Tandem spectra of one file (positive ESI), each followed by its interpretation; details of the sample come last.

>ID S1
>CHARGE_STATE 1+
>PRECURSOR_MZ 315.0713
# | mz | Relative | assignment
1 | 105.0337 | 100 | C7H5O+
2 | 106.0404 | 12 | 
3 | 129.0175 | 20 | C5H5O4+
4 | 147.0176 | 8 | 
5 | 149.0562 | 16 | 
6 | 154.0563 | 9 | 
7 | 165.0368 | 7 | 
8 | 166.0994 | 12 | 
9 | 193.0388 | 5 | 
10 | 238.0262 | 8 | 
11 | 288.9172 | 10 | 
12 | 297.0553 | 13 | 
13 | 315.0717 | 6 | C13H15O9+ (precursor)
END
Composition C13H15O9+; not identified further. This ion alone may not settle the call. It comes off at 70 s.

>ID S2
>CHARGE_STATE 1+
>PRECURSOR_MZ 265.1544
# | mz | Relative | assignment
1 | 89.1084 | 7 | C4H13N2+
2 | 115.0856 | 3 | C5H11N2O+
3 | 117.0327 | 2 | C8H5O+
4 | 118.0379 | 2 | 
5 | 134.0377 | 3 | 
6 | 145.0265 | 19 | C9H5O2+
7 | 149.0616 | 4 | 
8 | 177.0540 | 100 | C10H9O3+ feruloyl acylium
9 | 178.0571 | 13 | 
10 | 179.0628 | 3 | 
11 | 248.1265 | 4 | C14H18NO3+ loss of NH3
12 | 252.0607 | 1 | 
13 | 265.1547 | 91 | C14H21N2O3+ (precursor)
END
C14H20N2O3, seen as [M+H]+. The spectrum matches Feruloylputrescine, COc1cc(C=CC(=O)NCCCCN)ccc1O (MSI level 2). It comes off at 80 s.

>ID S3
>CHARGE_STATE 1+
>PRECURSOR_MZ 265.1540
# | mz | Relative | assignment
1 | 89.1101 | 4 | 
2 | 105.0378 | 3 | 
3 | 117.0345 | 3 | C8H5O+
4 | 145.0286 | 14 | C9H5O2+
5 | 146.0332 | 1 | 
6 | 149.0596 | 1 | C9H9O2+
7 | 149.0749 | 1 | 
8 | 159.0019 | 1 | 
9 | 177.0159 | 2 | 
10 | 177.0540 | 83 | C10H9O3+ feruloyl acylium
11 | 178.0575 | 10 | 
12 | 179.0591 | 1 | 
13 | 248.1319 | 4 | 
14 | 248.9875 | 1 | 
15 | 249.1308 | 1 | 
16 | 265.1548 | 100 | C14H21N2O3+ (precursor)
END
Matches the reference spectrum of Feruloylputrescine. Formula C14H20N2O3, ion [M+H]+, structure C(CCCN)NC(=O)C=Cc1ccc(O)c(OC)c1. It comes off at 81 s.

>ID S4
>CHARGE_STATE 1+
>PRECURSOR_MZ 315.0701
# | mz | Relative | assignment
1 | 101.0226 | 10 | C4H5O3+
2 | 105.0326 | 100 | C7H5O+
3 | 116.0663 | 6 | 
4 | 147.0255 | 6 | 
5 | 149.0613 | 6 | 
6 | 293.0103 | 5 | 
7 | 296.1030 | 6 | 
8 | 313.0911 | 5 | 
9 | 315.0733 | 5 | C13H15O9+ (precursor)
END
Composition C13H15O9+; not identified further. This ion alone may not settle the call. It comes off at 82 s.

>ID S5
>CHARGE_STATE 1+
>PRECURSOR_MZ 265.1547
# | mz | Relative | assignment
1 | 89.1085 | 3 | C4H13N2+
2 | 115.0852 | 1 | C5H11N2O+
3 | 117.0340 | 3 | C8H5O+
4 | 145.0289 | 10 | C9H5O2+
5 | 146.0307 | 1 | 
6 | 149.0603 | 1 | C9H9O2+
7 | 177.0545 | 95 | C10H9O3+ feruloyl acylium
8 | 178.0573 | 10 | 
9 | 248.1291 | 10 | C14H18NO3+ loss of NH3
10 | 249.1388 | 1 | 
11 | 265.1540 | 100 | C14H21N2O3+ (precursor)
END
Putatively Feruloylputrescine (C14H20N2O3, [M+H]+): COc1cc(C=CC(=O)NCCCCN)ccc1O. It comes off at 90 s.

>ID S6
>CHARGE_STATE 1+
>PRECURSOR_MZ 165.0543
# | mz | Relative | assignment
1 | 84.9660 | 11 | 
2 | 119.0479 | 20 | C8H7O+ loss of CH2O2
3 | 124.0451 | 7 | 
4 | 125.9865 | 3 | 
5 | 147.0420 | 100 | C9H7O2+ loss of H2O
6 | 148.0472 | 11 | 
7 | 165.0556 | 51 | C9H9O3+ (precursor)
END
Composition C9H9O3+; not identified further. Class: Cinnamic acids and derivatives. It comes off at 91 s.

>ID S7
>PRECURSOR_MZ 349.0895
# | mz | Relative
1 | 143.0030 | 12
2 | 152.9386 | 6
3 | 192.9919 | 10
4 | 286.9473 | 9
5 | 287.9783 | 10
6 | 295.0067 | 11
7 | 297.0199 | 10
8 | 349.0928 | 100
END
Unassigned. It comes off at 92 s.

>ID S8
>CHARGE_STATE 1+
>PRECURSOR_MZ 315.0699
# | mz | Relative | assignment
1 | 86.0970 | 7 | 
2 | 105.0343 | 100 | C7H5O+
3 | 106.0354 | 10 | 
4 | 119.0262 | 6 | 
5 | 123.0450 | 20 | C7H7O2+
6 | 213.0084 | 7 | 
7 | 244.8751 | 8 | 
8 | 284.9228 | 3 | 
9 | 297.0624 | 11 | 
END
Composition C13H15O9+; not identified further. This ion alone may not settle the call. It comes off at 97 s.

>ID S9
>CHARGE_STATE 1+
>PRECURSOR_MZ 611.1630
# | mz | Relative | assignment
1 | 323.0517 | 8 | C18H11O6+
2 | 341.0605 | 8 | 
3 | 342.0707 | 8 | 
4 | 353.0652 | 22 | C19H13O7+
5 | 365.0685 | 10 | C13H17O12+
6 | 383.0850 | 7 | 
7 | 407.0756 | 8 | 
8 | 425.0862 | 9 | 
9 | 455.1118 | 9 | 
10 | 473.1118 | 19 | C16H25O16+
11 | 474.1125 | 17 | 
12 | 491.1147 | 13 | C23H23O12+
13 | 515.1217 | 10 | 
14 | 557.1240 | 13 | C27H25O13+ loss of 3 H2O
15 | 575.1436 | 10 | 
16 | 593.1481 | 67 | C27H29O15+ loss of H2O
17 | 594.1520 | 8 | 
18 | 611.1624 | 100 | C27H31O16+ (precursor)
END
Composition C27H31O16+; not identified further. It comes off at 99 s.

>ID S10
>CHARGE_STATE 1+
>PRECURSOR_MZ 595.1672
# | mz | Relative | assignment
1 | 295.0607 | 8 | C17H11O5+
2 | 307.0595 | 10 | C18H11O5+
3 | 325.0688 | 18 | C18H13O6+
4 | 337.0706 | 17 | C19H13O6+
5 | 338.0768 | 7 | 
6 | 355.0803 | 10 | C19H15O7+
7 | 379.0800 | 14 | 
8 | 391.0807 | 11 | 
9 | 439.1065 | 10 | C16H23O14+
10 | 457.1145 | 28 | 
11 | 458.1190 | 7 | 
12 | 475.1228 | 15 | C23H23O11+
13 | 529.1375 | 8 | 
14 | 541.1418 | 9 | 
15 | 559.1435 | 21 | C27H27O13+ loss of 2 H2O
16 | 577.1555 | 69 | C27H29O14+ loss of H2O
17 | 578.1559 | 19 | 
18 | 595.1667 | 100 | C27H31O15+ (precursor)
END
Level 3: C27H30O15 | [M+H]+ | Vicenin 2 or isomer | O=c1cc(-c2ccc(O)cc2)oc2c(C3OC(CO)C(O)C(O)C3O)c(O)c(C3OC(CO)C(O)C(O)C3O)c(O)c12. It comes off at 107 s.

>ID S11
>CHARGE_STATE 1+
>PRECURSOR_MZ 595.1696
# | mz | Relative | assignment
1 | 295.0567 | 12 | C17H11O5+
2 | 307.0621 | 12 | C11H15O10+
3 | 325.0710 | 25 | C18H13O6+
4 | 337.0684 | 30 | C19H13O6+
5 | 355.0844 | 24 | C12H19O12+
6 | 409.0971 | 18 | C15H21O13+
7 | 421.0944 | 15 | C16H21O13+
8 | 439.1022 | 18 | 
9 | 457.1116 | 56 | C23H21O10+
10 | 458.1253 | 20 | 
11 | 475.1272 | 13 | 
12 | 499.1218 | 21 | C25H23O11+ loss of C2H8O4
13 | 523.1213 | 13 | C27H23O11+ loss of H8O4
14 | 541.1366 | 15 | C27H25O12+ loss of 3 H2O
15 | 559.1481 | 48 | 
16 | 577.1544 | 100 | C27H29O14+ loss of H2O
17 | 578.1642 | 20 | 
18 | 595.1661 | 82 | C27H31O15+ (precursor)
END
Composition C27H31O15+; not identified further. It comes off at 109 s.

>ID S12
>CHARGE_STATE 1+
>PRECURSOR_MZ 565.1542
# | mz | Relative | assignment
1 | 271.0622 | 6 | 
2 | 283.0578 | 48 | C16H11O5+
3 | 284.0705 | 11 | 
4 | 309.0698 | 9 | 
5 | 313.0698 | 84 | C17H13O6+
6 | 314.0751 | 10 | 
7 | 323.0868 | 11 | 
8 | 337.0706 | 18 | C19H13O6+
9 | 338.0785 | 6 | 
10 | 349.0666 | 11 | 
11 | 351.0832 | 8 | C20H15O6+
12 | 367.0865 | 13 | C13H19O12+
13 | 379.0794 | 19 | 
14 | 397.0891 | 15 | C21H17O8+
15 | 415.1003 | 20 | C21H19O9+
16 | 433.1136 | 100 | C21H21O10+
17 | 434.1086 | 16 | 
18 | 565.1574 | 76 | C26H29O14+ (precursor)
END
Ion C26H29O14+, likely [M+H]+ of C26H28O14; structure open. It comes off at 135 s.
Candidates for C26H28O14 [M+H]+, with the chance of each: O=c1cc(-c2ccc(O)cc2)oc2c(C3OC(CO)C(O)C(O)C3OC3OCC(O)C(O)C3O)c(O)cc(O)c12 (0.33) | Isovitexin 2''-O-arabinoside, O=c1cc(-c2ccc(O)cc2)oc2cc(O)c(C3OC(CO)C(O)C(O)C3OC3OCC(O)C(O)C3O)c(O)c12 (0.13) | none of these (0.54)

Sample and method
Sample origin: Citrus sinensis
Instrument: maXis 4G
Study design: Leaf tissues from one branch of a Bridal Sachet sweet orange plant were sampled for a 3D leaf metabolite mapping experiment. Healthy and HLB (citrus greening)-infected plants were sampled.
Sample metadata: extract: ethanol (100%); material: leaf
Dataset: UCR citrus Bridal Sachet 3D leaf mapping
